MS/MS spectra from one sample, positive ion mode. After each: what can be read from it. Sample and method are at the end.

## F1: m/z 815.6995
60.0814 / 61 (C3H10N+), 67.0548 / 15, 69.0704 / 15, 71.0735 / 36, 86.0968 / 307 (C5H12N+), 87.1001 / 23, 98.9844 / 32, 104.1072 / 23, 124.9998 / 211 (C2H6O4P+), 146.9815 / 20, 184.0731 / 1000 (C5H15NO4P+), 185.0766 / 81, 186.0777 / 24, 629.5463 / 20
Assignment: [M+H]+ of SM 42:1;O2, C47H95N2O6P. Estimated probability 0.94. Retention 4.9 min.

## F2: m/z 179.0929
56.0138 / 155 (C2H2NO+), 58.0656 / 97 (C3H8N+), 68.0501 / 106 (C4H6N+), 88.0221 / 199, 91.0544 / 174, 95.0607 / 371 (C5H7N2+ loss of C3H4N2O), 97.0399 / 92 (C4H5N2O+ loss of C4H6N2), 119.0492 / 174, 132.0808 / 135, 136.0867 / 151 (C7H10N3+ loss of HNCO), 137.0819 / 1000 (C6H9N4+ loss of C2H2O), 138.1024 / 120, 160.0756 / 385 (C8H8N4+•), 179.0931 / 256 (C8H11N4O+ (precursor))
Assignment: The ion is C8H11N4O+. Estimated probability 0.91. Retention 4.9 min.
Structure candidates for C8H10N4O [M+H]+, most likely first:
5-methyl-3-[(4-methylpyrazol-1-yl)methyl]-1,2,4-oxadiazole, Cc1cnn(Cc2noc(C)n2)c1 0.07
5-methyl-3-[(5-methylpyrazol-1-yl)methyl]-1,2,4-oxadiazole, Cc1nc(Cn2nccc2C)no1 0.05
none of these 0.88

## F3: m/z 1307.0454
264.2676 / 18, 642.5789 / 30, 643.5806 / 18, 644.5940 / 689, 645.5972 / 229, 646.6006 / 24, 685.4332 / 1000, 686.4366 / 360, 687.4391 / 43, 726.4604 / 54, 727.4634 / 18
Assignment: Not annotated. Retention 5.0 min.

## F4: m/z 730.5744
55.0549 / 135 (C4H7+), 57.0706 / 113 (C4H9+), 67.0548 / 128 (C5H7+), 69.0704 / 204 (C5H9+), 81.0703 / 128 (C6H9+), 83.0859 / 104 (C6H11+), 86.0968 / 275 (C5H12N+), 95.0858 / 133 (C7H11+), 124.9997 / 190 (C2H6O4P+), 184.0731 / 1000 (C5H15NO4P+), 339.2885 / 533, 340.2921 / 114, 367.3198 / 106 (C23H43O3+), 392.2911 / 121
Assignment: The ion is C41H81NO7P+. Class: Glycerophospholipids. Estimated probability 0.99. Retention 5.0 min.

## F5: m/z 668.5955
55.0548 / 14 (C4H7+), 57.0705 / 29 (C4H9+), 60.0450 / 53 (C2H6NO+), 69.0704 / 13 (C5H9+), 71.0860 / 9 (C5H11+), 81.0703 / 22 (C6H9+), 83.0858 / 9 (C6H11+), 95.0858 / 11 (C7H11+), 264.2668 / 10 (C16H35NNa+), 282.2781 / 14, 300.2888 / 9, 648.6226 / 7, 649.6295 / 23, 668.5943 / 1000 (C42H79NNaO3+ (precursor))
Assignment: [M+Na]+ of Cer 42:3;O2, C42H79NO3. This ion alone may not settle the call. Estimated probability 0.92. Retention 5.0 min.

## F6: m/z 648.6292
55.0549 / 39, 56.0502 / 58 (C3H6N+), 67.0548 / 64 (C5H7+), 79.0547 / 52 (C6H7+), 81.0704 / 58 (C6H9+), 82.0656 / 237 (C5H8N+), 93.0702 / 42 (C7H9+), 95.0858 / 43 (C7H11+), 96.0811 / 50 (C6H10N+), 252.2681 / 76 (C17H34N+), 264.2680 / 1000 (C18H34N+), 265.2715 / 176, 282.2785 / 92 (C18H36NO+), 630.6168 / 66 (C42H80NO2+ loss of H2O)
Assignment: ceramide; Cer 18:1;O2/24:1; C42H81NO3; [M+H]+. Retention 5.0 min.

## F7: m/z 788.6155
60.0814 / 59 (C3H10N+), 71.0734 / 34, 86.0968 / 289 (C5H12N+), 87.1001 / 13, 98.9843 / 26, 104.1071 / 18, 124.9998 / 192 (C2H6O4P+), 184.0731 / 1000 (C5H15NO4P+), 185.0766 / 52
Assignment: phosphatidylcholine; PC 36:1; C44H86NO8P; [M+H]+. Retention 5.0 min.

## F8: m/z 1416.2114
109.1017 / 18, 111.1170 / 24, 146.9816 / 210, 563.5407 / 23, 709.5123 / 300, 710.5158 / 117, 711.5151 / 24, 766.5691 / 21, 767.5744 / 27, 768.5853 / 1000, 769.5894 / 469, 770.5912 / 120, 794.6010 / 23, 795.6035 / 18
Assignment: No annotation. Retention 5.0 min.

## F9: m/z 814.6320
60.0814 / 58 (C3H10N+), 67.0548 / 14, 71.0735 / 32, 86.0968 / 282 (C5H12N+), 87.1001 / 24, 95.0859 / 12, 98.9844 / 34, 104.1072 / 18, 124.9998 / 200 (C2H6O4P+), 146.9815 / 13, 184.0732 / 1000 (C5H15NO4P+), 185.0767 / 80, 186.0775 / 15, 629.5481 / 19
Assignment: Lipid: PC 38:2 (C46H88NO8P, [M+H]+). Retention 5.1 min.

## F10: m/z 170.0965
55.0549 / 40 (C4H7+), 56.0500 / 20 (C3H6N+), 59.0611 / 22, 70.0657 / 31 (C4H8N+), 72.0449 / 153, 83.0859 / 38, 84.0448 / 74, 89.0713 / 130, 92.0498 / 175 (C6H6N+ loss of C6H6), 93.0577 / 245 (C6H7N+•), 98.0714 / 29, 124.0867 / 21, 130.0498 / 50, 170.0962 / 1000 (C12H12N+ (precursor))
Assignment: The ion is C12H12N+. Estimated probability 1.00. Retention 5.1 min.

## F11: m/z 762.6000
60.0814 / 61 (C3H10N+), 71.0735 / 30, 86.0968 / 300 (C5H12N+), 87.1001 / 22, 98.9844 / 34, 104.1072 / 21, 114.0662 / 11, 124.9998 / 206 (C2H6O4P+), 184.0731 / 1000 (C5H15NO4P+), 185.0766 / 81, 186.0773 / 11
Assignment: [M+H]+ of PC 34:0, C42H84NO8P (rule-based lipid annotation). Retention 5.1 min.

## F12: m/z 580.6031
55.0549 / 159 (C4H7+), 57.0705 / 157 (C4H9+), 69.0704 / 192 (C5H9+), 71.0860 / 99 (C5H11+), 83.0859 / 110 (C6H11+), 97.1014 / 101 (C7H13+), 268.2993 / 1000 (C18H38N+), 269.3024 / 208, 286.3104 / 108 (C18H40NO+), 312.3253 / 231 (C20H42NO+), 313.2731 / 66, 562.5917 / 211 (C38H76NO+ loss of H2O), 563.6034 / 61, 580.6030 / 148 (C38H78NO2+ (precursor))
Assignment: Ion C38H78NO2+, likely [M+H]+ of C38H77NO2; structure open. Estimated probability 0.92. Retention 5.2 min.
Structure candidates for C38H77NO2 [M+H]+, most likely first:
N-[(2S,3R)-3-hydroxyoctadecan-2-yl]icosanamide, CCCCCCCCCCCCCCCCCCCC(=O)NC(C)C(O)CCCCCCCCCCCCCCC 0.28
N-(1-hydroxyoctadecan-2-yl)icosanamide, CCCCCCCCCCCCCCCCCCCC(=O)NC(CO)CCCCCCCCCCCCCCCC 0.07
none of these 0.65

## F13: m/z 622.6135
55.0549 / 54 (C4H7+), 56.0502 / 51 (C3H6N+), 67.0548 / 82 (C5H7+), 79.0547 / 54 (C6H7+), 81.0703 / 73 (C6H9+), 82.0655 / 219 (C5H8N+), 95.0858 / 62 (C7H11+), 252.2680 / 89 (C17H34N+), 264.2680 / 1000 (C18H34N+), 265.2716 / 198, 282.2786 / 102 (C18H36NO+), 340.3560 / 53, 604.6017 / 88 (C40H78NO2+ loss of H2O), 606.6165 / 134
Assignment: Head-group and chain ions give ceramide: Cer 18:1;O2/22:0, C40H79NO3, [M+H]+. Retention 5.2 min.

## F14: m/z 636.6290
56.0502 / 49 (C3H6N+), 67.0548 / 63 (C5H7+), 79.0547 / 46 (C6H7+), 81.0704 / 55 (C6H9+), 82.0656 / 238 (C5H8N+), 93.0702 / 40 (C7H9+), 95.0859 / 41 (C7H11+), 96.0812 / 44 (C6H10N+), 250.2524 / 50 (C17H32N+), 252.2680 / 66 (C17H34N+), 264.2680 / 1000 (C18H34N+), 265.2715 / 174, 282.2785 / 101 (C18H36NO+), 618.6166 / 85
Assignment: Fragments are those of a ceramide. Mass fits Cer 18:1;O2/23:0, C41H81NO3, as [M+H]+. Retention 5.2 min.

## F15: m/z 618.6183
56.0502 / 49 (C3H6N+), 57.0705 / 36, 67.0548 / 53 (C5H7+), 79.0547 / 38, 81.0702 / 46 (C6H9+), 82.0655 / 201 (C5H8N+), 95.0859 / 39, 96.0811 / 48 (C6H10N+), 250.2522 / 46, 252.2680 / 85 (C17H34N+), 264.2679 / 1000 (C18H34N+), 265.2714 / 164, 282.2783 / 96, 618.6172 / 67 (C41H80NO2+ (precursor))
Assignment: Level 3: Cer 18:1;O2/23:0 | C41H81NO3 | [M+H-H2O]+. Retention 5.2 min.

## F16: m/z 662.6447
57.0705 / 239 (C4H9+), 82.0656 / 255 (C5H8N+), 262.2522 / 115, 264.2679 / 1000 (C18H34N+), 265.2709 / 143, 278.2834 / 247, 282.2781 / 107, 327.0773 / 365, 383.1396 / 209, 439.2026 / 279, 495.2636 / 205, 551.3294 / 236, 607.3914 / 180, 644.6321 / 89
Assignment: [M+H]+ of Cer 18:1;O2/25:1, C43H83NO3 (rule-based lipid annotation). Retention 5.3 min.

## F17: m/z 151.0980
56.0502 / 1000 (C3H6N+ loss of C4H5N3), 61.0113 / 540, 67.0297 / 500 (C3H3N2+ loss of C4H8N2), 68.0501 / 273 (C4H6N+ loss of C3H5N3), 83.0608 / 309 (C4H7N2+ loss of C3H4N2), 95.0607 / 332 (C5H7N2+ loss of C2H4N2), 104.0531 / 750, 109.0763 / 365 (C6H9N2+ loss of CH2N2), 110.0714 / 862 (C5H8N3+ loss of C2H3N), 111.0794 / 518, 124.0869 / 325 (C6H10N3+ loss of HCN), 133.0317 / 460, 149.0817 / 365, 151.0977 / 662 (C7H11N4+ (precursor))
Assignment: The ion is C7H11N4+. Estimated probability 0.92. Retention 5.3 min.

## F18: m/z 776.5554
57.0706 / 43 (C4H9+), 60.0815 / 50 (C3H10N+), 67.0549 / 55 (C5H7+), 81.0704 / 51 (C6H9+), 86.0968 / 305 (C5H12N+), 91.0545 / 36, 95.0858 / 49 (C7H11+), 98.9844 / 36, 120.9662 / 63, 124.9998 / 203 (C2H6O4P+), 164.0081 / 57, 184.0732 / 1000 (C5H15NO4P+), 185.0768 / 98, 385.2735 / 37
Assignment: Tentative composition C45H79NO7P+. Retention 5.4 min.

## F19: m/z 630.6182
56.0502 / 51 (C3H6N+), 67.0548 / 74 (C5H7+), 79.0547 / 61 (C6H7+), 81.0703 / 68 (C6H9+), 82.0656 / 234 (C5H8N+), 93.0702 / 48 (C7H9+), 95.0858 / 59 (C7H11+), 96.0811 / 48 (C6H10N+), 252.2681 / 77 (C17H34N+), 262.2524 / 116 (C18H32N+), 264.2679 / 1000 (C18H34N+), 265.2715 / 158, 282.2786 / 104 (C18H36NO+), 630.6199 / 60 (C42H80NO2+ (precursor))
Assignment: Level 3: Cer 18:1;O2/24:1 | C42H81NO3 | [M+H-H2O]+. Retention 5.4 min.

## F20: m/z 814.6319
60.0814 / 55 (C3H10N+), 71.0735 / 32, 81.0703 / 18, 86.0968 / 314 (C5H12N+), 87.1000 / 23, 95.0859 / 19, 98.9844 / 36, 104.1072 / 20, 124.9998 / 221 (C2H6O4P+), 146.9817 / 16, 184.0732 / 1000 (C5H15NO4P+), 185.0767 / 67, 207.9979 / 20, 629.5491 / 22
Assignment: [M+H]+ of PC 38:2, C46H88NO8P (rule-based lipid annotation). Retention 5.4 min.

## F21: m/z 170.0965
55.0549 / 30 (C4H7+), 59.0610 / 26, 70.0655 / 18 (C4H8N+), 72.0449 / 145, 83.0859 / 50, 84.0448 / 63, 89.0712 / 155, 92.0498 / 184 (C6H6N+ loss of C6H6), 93.0576 / 269 (C6H7N+•), 94.0606 / 19, 98.0715 / 23, 124.0869 / 20, 130.0497 / 49, 170.0961 / 1000 (C12H12N+ (precursor))
Assignment: The ion is C12H12N+. Estimated probability 1.00. Retention 5.4 min.

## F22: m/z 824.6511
60.0814 / 50 (C3H10N+), 69.0704 / 32, 71.0734 / 55, 71.0860 / 42 (C5H11+), 83.0859 / 28, 86.0968 / 398 (C5H12N+), 87.1001 / 29, 95.0857 / 30, 98.9844 / 33, 104.1072 / 26, 124.9998 / 197 (C2H6O4P+), 146.9814 / 90, 184.0731 / 1000 (C5H15NO4P+), 185.0766 / 79
Assignment: Ion C48H91NO7P+, likely [M+H]+ of C48H90NO7P; structure open. Class: Glycerophospholipids. Estimated probability 0.95. Retention 5.4 min.

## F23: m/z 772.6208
57.0706 / 11, 60.0814 / 55 (C3H10N+), 69.0704 / 10, 71.0735 / 32, 86.0968 / 298 (C5H12N+), 87.1000 / 17, 98.9844 / 31, 104.1072 / 22, 120.9661 / 14, 124.9998 / 188 (C2H6O4P+), 146.9812 / 11, 164.0078 / 14, 184.0732 / 1000 (C5H15NO4P+), 185.0768 / 55
Assignment: ether phosphatidylcholine; PC O-36:2; C44H86NO7P; [M+H]+. Retention 5.5 min.

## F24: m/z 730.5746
55.0549 / 43 (C4H7+), 57.0706 / 60 (C4H9+), 60.0814 / 56 (C3H10N+), 67.0548 / 38, 69.0704 / 58 (C5H9+), 71.0860 / 42 (C5H11+), 81.0703 / 39, 86.0968 / 301 (C5H12N+), 95.0859 / 41 (C7H11+), 124.9998 / 206 (C2H6O4P+), 184.0731 / 1000 (C5H15NO4P+), 339.2887 / 122 (C21H39O3+), 340.2917 / 38, 591.5712 / 48 (C39H75O3+)
Assignment: The ion is C41H81NO7P+. Class: Glycerophospholipids. Estimated probability 0.99. Retention 5.5 min.

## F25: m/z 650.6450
56.0501 / 41 (C3H6N+), 57.0706 / 32, 67.0548 / 58 (C5H7+), 79.0547 / 50 (C6H7+), 81.0703 / 49 (C6H9+), 82.0656 / 201 (C5H8N+), 93.0703 / 41 (C7H9+), 95.0858 / 40, 96.0812 / 53 (C6H10N+), 252.2682 / 77 (C17H34N+), 264.2679 / 1000 (C18H34N+), 265.2714 / 195, 282.2786 / 103 (C18H36NO+), 632.6328 / 66 (C42H82NO2+ loss of H2O)
Assignment: Head-group and chain ions give ceramide: Cer 18:1;O2/24:0, C42H83NO3, [M+H]+. Retention 5.6 min.

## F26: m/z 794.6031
57.0706 / 65 (C4H9+), 60.0814 / 63 (C3H10N+), 67.0548 / 32, 69.0705 / 56 (C5H9+), 71.0735 / 62, 71.0861 / 40, 83.0860 / 34, 86.0968 / 452 (C5H12N+), 98.9844 / 32, 124.9998 / 219, 146.9816 / 110 (C2H5NaO4P+), 184.0732 / 1000, 185.0769 / 32, 735.5288 / 41 (C41H77NaO7P+ loss of C3H9N)
Assignment: The ion is C44H86NNaO7P+. Class: Glycerophospholipids. This ion alone may not settle the call. Estimated probability 0.96. Retention 5.6 min.

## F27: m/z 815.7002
60.0814 / 57 (C3H10N+), 67.0548 / 12, 71.0735 / 31, 86.0968 / 297 (C5H12N+), 87.1001 / 17, 95.0859 / 10, 98.9844 / 33, 104.1072 / 24, 124.9998 / 203 (C2H6O4P+), 184.0732 / 1000 (C5H15NO4P+), 185.0768 / 65, 186.0775 / 13, 629.5473 / 11
Assignment: Lipid: SM 42:1;O2 (C47H95N2O6P, [M+H]+). Retention 5.7 min.

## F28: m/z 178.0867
58.0658 / 99 (C3H8N+), 81.0703 / 125 (C6H9+ loss of C4H3NO2), 91.0546 / 233 (C7H7+ loss of C3H5NO2), 105.0702 / 81 (C8H9+ loss of C2H3NO2), 115.0543 / 95 (C9H7+ loss of CH5NO2), 119.0492 / 235 (C8H7O+ loss of C2H5NO), 132.0807 / 183 (C9H10N+ loss of CH2O2), 135.9263 / 169, 136.0480 / 210, 153.9368 / 92, 155.9744 / 121, 160.0755 / 1000 (C10H10NO+ loss of H2O), 161.0797 / 89, 178.0853 / 212 (C10H12NO2+ (precursor))
Assignment: The ion is C10H12NO2+. Estimated probability 0.99. Retention 5.8 min.

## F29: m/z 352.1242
55.0548 / 314 (C4H7+), 57.0704 / 331 (C4H9+), 67.0548 / 512 (C5H7+), 72.0812 / 760 (C4H10N+), 79.0547 / 312 (C6H7+), 80.9482 / 648, 81.0705 / 423 (C6H9+), 86.0967 / 306 (C5H12N+), 90.9770 / 657, 95.0857 / 394 (C7H11+), 121.0284 / 618 (C7H5O2+), 132.9867 / 419, 184.0734 / 1000 (C9H12O4+•), 274.0916 / 809 (C11H16NO7+ loss of C2H6O3)
Assignment: The ion is best explained as C13H22NO10+. Retention 5.8 min.

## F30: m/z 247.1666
57.0705 / 68 (C4H9+), 67.0548 / 116 (C5H7+), 79.0548 / 91 (C6H7+), 81.0703 / 176 (C6H9+), 91.0546 / 67 (C7H7+), 93.0702 / 138 (C7H9+), 95.0858 / 89 (C7H11+), 105.0700 / 65 (C8H9+), 107.0860 / 96 (C8H11+), 121.1012 / 98, 124.0869 / 1000 (C6H10N3+), 149.1320 / 74, 245.2255 / 69, 247.1674 / 75 (C12H19N6+ (precursor))
Assignment: The ion is C12H19N6+. Estimated probability 0.90. Retention 5.8 min.

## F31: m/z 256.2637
55.0549 / 87 (C4H7+), 57.0706 / 176 (C4H9+), 69.0704 / 118 (C5H9+), 71.0861 / 99 (C5H11+), 81.0703 / 117 (C6H9+), 83.0859 / 82 (C6H11+), 88.0761 / 147 (C4H10NO+), 93.0703 / 69 (C7H9+), 95.0858 / 123 (C7H11+), 102.0916 / 97 (C5H12NO+), 113.9640 / 73, 114.0663 / 79, 170.0010 / 72, 256.2629 / 1000 (C16H34NO+ (precursor))
Assignment: The ion is C16H34NO+. Estimated probability 0.99. Retention 5.9 min.
Structure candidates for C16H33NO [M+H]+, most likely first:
Palmitamide, CCCCCCCCCCCCCCCC(N)=O 0.28
none of these 0.72

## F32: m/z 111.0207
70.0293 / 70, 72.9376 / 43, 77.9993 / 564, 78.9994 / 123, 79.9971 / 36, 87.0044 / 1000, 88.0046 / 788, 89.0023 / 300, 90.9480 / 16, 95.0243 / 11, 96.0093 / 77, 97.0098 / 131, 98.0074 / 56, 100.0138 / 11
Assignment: Not annotated. Retention 6.0 min.

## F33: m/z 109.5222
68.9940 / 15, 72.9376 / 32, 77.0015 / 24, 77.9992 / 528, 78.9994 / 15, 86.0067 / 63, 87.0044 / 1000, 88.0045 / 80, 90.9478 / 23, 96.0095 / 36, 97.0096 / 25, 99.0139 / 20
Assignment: Not annotated. Retention 6.2 min.

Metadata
Source: Mus musculus
Mass spectrometer: Q Exactive Plus
Material: large intestine tissue
Treatment: benznidazole
Health: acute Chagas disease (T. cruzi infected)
Intestine segment position: C
Time: 10 days of treatment
Project: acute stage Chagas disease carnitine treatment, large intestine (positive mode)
